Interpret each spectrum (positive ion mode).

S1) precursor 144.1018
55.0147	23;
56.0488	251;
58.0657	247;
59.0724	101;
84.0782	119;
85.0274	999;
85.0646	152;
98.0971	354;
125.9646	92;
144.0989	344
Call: Ion formula C7H14NO2+; adduct and structure open. Confidence 1.00. RT 22.3 min.
Assigned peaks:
- 98.0971 C6H12N+ (loss of CH2O2)
- 85.0646 C5H9O+ (loss of C2H5NO)
- 85.0274 C4H5O2+ (loss of C3H9N)
- 58.0657 C3H8N+ (loss of C4H6O2)
- 56.0488 C3H6N+ (loss of C4H8O2)

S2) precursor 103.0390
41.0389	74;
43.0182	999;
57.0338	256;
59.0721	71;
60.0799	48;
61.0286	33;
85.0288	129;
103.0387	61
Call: Ion formula C4H7O3+; adduct and structure open. Confidence 1.00. RT 22.9 min.
Assigned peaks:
- 103.0387 C4H7O3+ (precursor)
- 85.0288 C4H5O2+ (loss of H2O)
- 57.0338 C3H5O+ (loss of CH2O2)
- 43.0182 C2H3O+ (loss of C2H4O2)
- 41.0389 C3H5+ (loss of CH2O3)

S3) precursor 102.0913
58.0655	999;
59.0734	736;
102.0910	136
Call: Ion formula C5H12NO+; adduct and structure open. Class: Organonitrogen compounds. Confidence 0.97. RT 23.0 min.
Assigned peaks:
- 102.0910 C5H12NO+ (precursor)
- 58.0655 C3H8N+ (loss of C2H4O)

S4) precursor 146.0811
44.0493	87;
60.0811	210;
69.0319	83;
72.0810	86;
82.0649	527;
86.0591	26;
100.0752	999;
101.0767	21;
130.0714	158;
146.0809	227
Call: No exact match. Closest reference: threonine, CC(O)C(N)C(=O)O ([M+H]+ 120.0655), shifted by +26.0157 (+C2H2). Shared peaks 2, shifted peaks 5. Likely C6H11NO3, observed as [M+H]+. Probably C2H2 more (two carbons and a double bond); the site is not known. The scaffold is a hypothesis. RT 23.1 min.
Assigned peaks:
- 146.0809 C6H12NO3+ (precursor)
- 100.0752 C5H10NO+ (loss of CH2O2)
- 86.0591 C4H8NO+ (loss of C2H4O2)
- 82.0649 C5H8N+ (loss of CH2O2 + H2O)
- 72.0810 C4H10N+ (loss of C2H2O3)
- 44.0493 C2H6N+

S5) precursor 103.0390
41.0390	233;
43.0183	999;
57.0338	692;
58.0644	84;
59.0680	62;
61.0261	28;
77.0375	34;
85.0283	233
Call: Ion formula C4H7O3+; adduct and structure open. Confidence 1.00. RT 24.0 min.
Assigned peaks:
- 85.0283 C4H5O2+ (loss of H2O)
- 57.0338 C3H5O+ (loss of CH2O2)
- 43.0183 C2H3O+ (loss of C2H4O2)
- 41.0390 C3H5+ (loss of CH2O3)

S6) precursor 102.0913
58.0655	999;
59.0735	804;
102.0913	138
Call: Ion formula C5H12NO+; adduct and structure open. Class: Organonitrogen compounds. Confidence 0.97. RT 24.2 min.
Assigned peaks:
- 102.0913 C5H12NO+ (precursor)
- 58.0655 C3H8N+ (loss of C2H4O)

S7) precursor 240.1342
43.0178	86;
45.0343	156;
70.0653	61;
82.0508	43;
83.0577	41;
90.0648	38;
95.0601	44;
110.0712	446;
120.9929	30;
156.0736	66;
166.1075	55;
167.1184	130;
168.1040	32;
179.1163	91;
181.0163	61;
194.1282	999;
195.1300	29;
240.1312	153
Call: C11H18N3O3+; most likely C11H17N3O3 as [M+H]+. No structure assigned. Class: Carboxylic acids and derivatives. Confidence 0.97. RT 24.4 min.
Assigned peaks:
- 240.1312 C11H18N3O3+ (precursor)
- 194.1282 C10H16N3O+ (loss of CH2O2)
- 167.1184 C9H15N2O+ (loss of C2H3NO2)
- 110.0712 C5H8N3+
- 95.0601 C5H7N2+
- 70.0653 C4H8N+
- 45.0343 C2H5O+
- 43.0178 C2H3O+

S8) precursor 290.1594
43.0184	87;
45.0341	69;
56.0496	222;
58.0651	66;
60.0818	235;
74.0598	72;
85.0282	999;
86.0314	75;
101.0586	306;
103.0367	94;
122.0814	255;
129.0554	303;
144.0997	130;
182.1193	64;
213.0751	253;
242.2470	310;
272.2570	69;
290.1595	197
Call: Fragments are those of a acylcarnitine. Mass fits CAR 6:1;O2, C13H23NO6, as [M+H]+. The places of the oxygens and of any double bond are not determined. RT 24.5 min.
Assigned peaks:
- 290.1595 C13H24NO6+ (precursor)
- 213.0751 C10H13O5+ (loss of C3H11NO)
- 129.0554 C6H9O3+
- 122.0814 C4H12NO3+
- 101.0586 C5H9O2+
- 85.0282 C4H5O2+
- 74.0598 C3H8NO+
- 58.0651 C3H8N+
- 56.0496 C3H6N+
- 45.0341 C2H5O+
- 43.0184 C2H3O+

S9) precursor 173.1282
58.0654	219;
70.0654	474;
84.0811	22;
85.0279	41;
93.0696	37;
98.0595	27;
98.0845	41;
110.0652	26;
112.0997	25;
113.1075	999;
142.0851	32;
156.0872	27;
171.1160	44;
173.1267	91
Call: C8H17N2O2+; most likely C8H16N2O2 as [M+H]+. No structure assigned. Confidence 0.99. RT 24.5 min.
Assigned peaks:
- 173.1267 C8H17N2O2+ (precursor)
- 113.1075 C6H13N2+ (loss of C2H4O2)
- 85.0279 C4H5O2+ (loss of C4H12N2)
- 70.0654 C4H8N+
- 58.0654 C3H8N+
Candidates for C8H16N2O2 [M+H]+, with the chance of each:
- 2-(1,4-dimethylpiperazin-2-yl)acetic acid, CN1CCN(C)C(CC(=O)O)C1: 0.41
- not listed: 0.59

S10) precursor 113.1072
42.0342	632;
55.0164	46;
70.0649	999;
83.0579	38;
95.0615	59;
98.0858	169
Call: Ion formula C6H13N2+; adduct and structure open. Confidence 1.00. RT 24.5 min.
Assigned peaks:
- 70.0649 C4H8N+ (loss of C2H5N)
- 42.0342 C2H4N+ (loss of C4H9N)

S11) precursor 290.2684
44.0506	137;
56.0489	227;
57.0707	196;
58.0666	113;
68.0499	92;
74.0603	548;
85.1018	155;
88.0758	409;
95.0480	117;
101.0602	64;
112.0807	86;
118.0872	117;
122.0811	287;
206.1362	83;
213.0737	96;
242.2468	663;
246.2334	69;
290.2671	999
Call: Ion formula C16H36NO3+; adduct and structure open. Class: Organonitrogen compounds. Confidence 0.99. RT 24.6 min.
Assigned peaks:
- 290.2671 C16H36NO3+ (precursor)
- 242.2468 C15H32NO+ (loss of CH4O2)
- 122.0811 C4H12NO3+
- 101.0602 C5H9O2+
- 95.0480 C6H7O+
- 88.0758 C4H10NO+
- 85.1018 C6H13+
- 74.0603 C3H8NO+
- 68.0499 C4H6N+
- 57.0707 C4H9+
- 56.0489 C3H6N+

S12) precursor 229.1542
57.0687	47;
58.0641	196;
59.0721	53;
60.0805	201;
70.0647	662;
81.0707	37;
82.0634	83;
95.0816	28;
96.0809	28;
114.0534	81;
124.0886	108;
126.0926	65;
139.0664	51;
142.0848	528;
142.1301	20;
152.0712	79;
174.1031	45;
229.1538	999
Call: Ion formula C11H21N2O3+; adduct and structure open. Class: Carboxylic acids and derivatives. Confidence 0.99. RT 24.7 min.
Assigned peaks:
- 229.1538 C11H21N2O3+ (precursor)
- 152.0712 C8H10NO2+ (loss of C3H11NO)
- 96.0809 C6H10N+
- 81.0707 C6H9+
- 70.0647 C4H8N+
- 60.0805 C3H10N+
- 58.0641 C3H8N+
Candidates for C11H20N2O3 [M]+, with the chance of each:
- Tmap, CC(C(=O)N1CCCC1C(=O)[O-])[N+](C)(C)C: 0.30
- not listed: 0.70

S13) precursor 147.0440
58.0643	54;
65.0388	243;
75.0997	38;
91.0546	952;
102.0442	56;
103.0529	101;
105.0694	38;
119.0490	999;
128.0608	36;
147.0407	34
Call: Ion formula C9H7O2+; adduct and structure open. Confidence 1.00. RT 25.1 min.
Assigned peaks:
- 119.0490 C8H7O+ (loss of CO)
- 91.0546 C7H7+ (loss of C2O2)
- 65.0388 C5H5+ (loss of C4H2O2)

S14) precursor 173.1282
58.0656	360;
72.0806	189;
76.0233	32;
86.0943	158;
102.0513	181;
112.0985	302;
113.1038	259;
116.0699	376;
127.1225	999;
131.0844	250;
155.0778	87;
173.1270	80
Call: C8H17N2O2+; most likely C8H16N2O2 as [M+H]+. No structure assigned. Class: Carboxylic acids and derivatives. Confidence 0.94. RT 25.1 min.
Assigned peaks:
- 173.1270 C8H17N2O2+ (precursor)
- 127.1225 C7H15N2+ (loss of CH2O2)
- 116.0699 C5H10NO2+ (loss of C3H7N)
- 72.0806 C4H10N+
- 58.0656 C3H8N+

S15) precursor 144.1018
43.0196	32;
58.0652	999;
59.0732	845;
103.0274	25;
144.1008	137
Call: Ion formula C7H14NO2+; adduct and structure open. Confidence 1.00. RT 25.2 min.
Assigned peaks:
- 144.1008 C7H14NO2+ (precursor)
- 58.0652 C3H8N+ (loss of C4H6O2)
Candidates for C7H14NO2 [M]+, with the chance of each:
- trimethyl-(2-oxooxolan-3-yl)azanium, C[N+](C)(C)C1CCOC1=O: 0.15
- 4-(trimethylammonio)but-2-enoate, C[N+](C)(C)CC=CC(=O)O: 0.07
- not listed: 0.78

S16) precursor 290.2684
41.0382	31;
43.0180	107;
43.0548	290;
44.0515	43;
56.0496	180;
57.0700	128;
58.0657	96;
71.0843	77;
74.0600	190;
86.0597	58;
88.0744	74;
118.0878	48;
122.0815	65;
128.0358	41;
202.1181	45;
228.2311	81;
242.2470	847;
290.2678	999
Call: Ion formula C16H36NO3+; adduct and structure open. Class: Organonitrogen compounds. Confidence 0.99. RT 25.8 min.
Assigned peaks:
- 290.2678 C16H36NO3+ (precursor)
- 242.2470 C15H32NO+ (loss of CH4O2)
- 228.2311 C14H30NO+ (loss of C2H6O2)
- 122.0815 C4H12NO3+
- 86.0597 C4H8NO+
- 74.0600 C3H8NO+
- 58.0657 C3H8N+
- 57.0700 C4H9+
- 56.0496 C3H6N+
- 43.0548 C3H7+
- 43.0180 C2H3O+

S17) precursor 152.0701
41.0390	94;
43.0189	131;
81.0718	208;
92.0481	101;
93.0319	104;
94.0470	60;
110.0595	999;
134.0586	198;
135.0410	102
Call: C8H10NO2+; most likely C8H9NO2 as [M+H]+. No structure assigned. Confidence 1.00. RT 26.3 min.
Assigned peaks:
- 110.0595 C6H8NO+ (loss of C2H2O)
- 41.0390 C3H5+

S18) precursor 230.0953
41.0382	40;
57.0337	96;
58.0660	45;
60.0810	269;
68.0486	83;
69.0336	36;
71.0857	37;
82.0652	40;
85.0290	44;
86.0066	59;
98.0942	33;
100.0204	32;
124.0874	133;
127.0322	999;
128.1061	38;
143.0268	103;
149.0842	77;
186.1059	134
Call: Level 3: C9H16N3O2S | [M]+ | Ergothioneine or isomer | C[N+](C)(C)C(Cc1c[nH]c(=S)[nH]1)C(=O)O. Belongs to Carboxylic acids and derivatives. RT 26.6 min.
Assigned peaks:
- 186.1059 C8H16N3S+ (loss of CO2)
- 143.0268 C5H7N2OS+ (loss of C4H9NO)
- 127.0322 C5H7N2S+
- 86.0066 C3H4NS+
- 68.0486 C4H6N+
- 60.0810 C3H10N+

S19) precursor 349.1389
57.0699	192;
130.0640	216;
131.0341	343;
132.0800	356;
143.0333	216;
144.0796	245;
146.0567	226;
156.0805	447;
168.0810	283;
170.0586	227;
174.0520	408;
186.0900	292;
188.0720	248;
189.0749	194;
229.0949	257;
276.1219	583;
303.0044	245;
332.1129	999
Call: Ion formula C17H21N2O6+; adduct and structure open. Confidence 0.94. RT 26.8 min.
Assigned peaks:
- 332.1129 C17H18NO6+ (loss of NH3)
- 276.1219 C15H18NO4+ (loss of C2H3NO2)
- 229.0949 C10H15NO5+•
- 189.0749 C8H13O5+
- 186.0900 C12H12NO+
- 168.0810 C12H10N+
- 156.0805 C11H10N+
- 143.0333 C6H7O4+
- 132.0800 C9H10N+
- 131.0341 C5H7O4+
- 130.0640 C9H8N+
- 57.0699 C4H9+
Candidates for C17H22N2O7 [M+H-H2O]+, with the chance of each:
- 1-beta-D-Glucopyranosyl-L-tryptophan, NC(Cc1cn(C2OC(CO)C(O)C(O)C2O)c2ccccc12)C(=O)O: 0.30
- not listed: 0.70

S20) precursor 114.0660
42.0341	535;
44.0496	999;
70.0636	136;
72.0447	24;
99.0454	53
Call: [M+H]+ of C4H7N3O: Creatinine, CN1CC(=O)NC1=N. Confidence 0.95. RT 27.2 min.
Assigned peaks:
- 44.0496 C2H6N+ (loss of C2H2N2O)
- 42.0341 C2H4N+ (loss of C2H4N2O)
Candidates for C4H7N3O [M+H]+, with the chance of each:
- Creatinine, CN1CC(=O)NC1=N: 0.95
- not listed: 0.05

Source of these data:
Sample origin: Homo sapiens
MS platform: 6545 Q-TOF LC/MS
Dose: 5 uL injection
Project: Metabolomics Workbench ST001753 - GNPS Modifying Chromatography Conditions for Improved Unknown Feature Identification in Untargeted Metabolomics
Tags: GNPS
Repository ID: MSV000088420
